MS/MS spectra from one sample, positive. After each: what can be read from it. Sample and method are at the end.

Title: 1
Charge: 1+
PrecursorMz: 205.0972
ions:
  188.071: 100  # C11H10NO2+ (NH3 lost)
  146.060: 95  # C9H8NO+ (C2H5NO lost)
  118.065: 36  # C8H8N+ (*c1c[nH]c2ccccc12)
  144.081: 19  # C10H10N+ (CH3NO2 lost)
  159.092: 10  # C10H11N2+ tryptophan immonium
  132.081: 9  # C9H10N+ (*Cc1c[nH]c2ccccc12)
  85.028: 9
  170.060: 7  # C11H8NO+ (H2O + NH3 lost)
  86.032: 6
  143.073: 5
-> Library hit: Tryptophan; C11H12N2O2; [M+H]+; OC(=O)C(N)Cc1c[nH]c2ccccc12. Stereochemistry is not determined. Observed at 51 s.

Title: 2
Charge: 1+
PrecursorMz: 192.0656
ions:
  146.060: 100  # C9H8NO+ (CH2O2 lost)
  146.027: 25
  174.055: 13  # C10H8NO2+ (H2O lost)
  100.022: 10
  88.039: 8  # C3H6NO2+
  58.995: 8
  192.064: 8  # precursor
  132.045: 7  # C8H6NO+ (C2H4O2 lost)
  94.065: 6  # C6H8N+ (C4H2O3 lost)
  133.966: 6
-> Composition C10H10NO3+; not identified further. Class: Indoles and derivatives. May be an in-source fragment. Estimated probability 1.00. Observed at 49 s.

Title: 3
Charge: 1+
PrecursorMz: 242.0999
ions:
  242.100: 100  # precursor
  70.065: 18  # C4H8N+
  172.953: 15
  154.942: 15
  86.096: 13  # C5H12N+
  83.060: 12
  84.044: 11  # C4H6NO+
  197.128: 10
  136.931: 9
  196.007: 7
-> Ion C9H17NNaO5+, likely [M+Na]+ of C9H17NO5; structure open. Estimated probability 0.95. Observed at 50 s.
Possible structures for C9H17NO5 [M+Na]+ (probability): 0.36 pantothenic acid, CC(C)(CO)C(O)C(=O)NCCC(=O)O | 0.04 CC(C)(CO)C(O)C(=O)OCCC(N)=O | 0.60 something else

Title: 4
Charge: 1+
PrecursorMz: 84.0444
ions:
  84.044: 100  # precursor
  56.050: 43  # C3H6N+ (CO lost)
  55.055: 2
  67.054: 2
  69.057: 1
-> Composition C4H6NO+; not identified further. May be an in-source fragment. Estimated probability 0.99. Observed at 52 s.

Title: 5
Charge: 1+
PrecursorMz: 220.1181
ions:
  90.055: 100  # C3H8NO2+
  220.118: 52  # precursor
  202.107: 35  # C9H16NO4+ (H2O lost)
  184.097: 21  # C9H14NO3+ (2 H2O lost)
  196.932: 19
  124.076: 17  # C7H10NO+ (C2H8O4 lost)
  116.034: 14  # C4H6NO3+
  98.024: 13  # C4H4NO2+
  72.044: 13  # C3H6NO+
  85.065: 10  # C5H9O+
-> Level 3: C9H17NO5 | [M+H]+ | pantothenic acid or isomer | CC(C)(CO)C(O)C(=O)NCCC(=O)O. Observed at 50 s.

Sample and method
Sample origin: Mus musculus
Mass spectrometer: Q Exactive
Preparation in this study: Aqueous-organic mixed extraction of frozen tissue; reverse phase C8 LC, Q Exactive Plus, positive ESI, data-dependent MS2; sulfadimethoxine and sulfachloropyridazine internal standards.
Sample metadata: setting: 5 cm from anus; treatment: Trypanosoma cruzi infection; material: large intestine tissue; time: 12 days post infection; health: Chagas disease; method: reverse phase C8, positive ESI, Q Exactive Plus, ddMS2
Dataset: Mice GIMap Large-Intestine Positive
MassIVE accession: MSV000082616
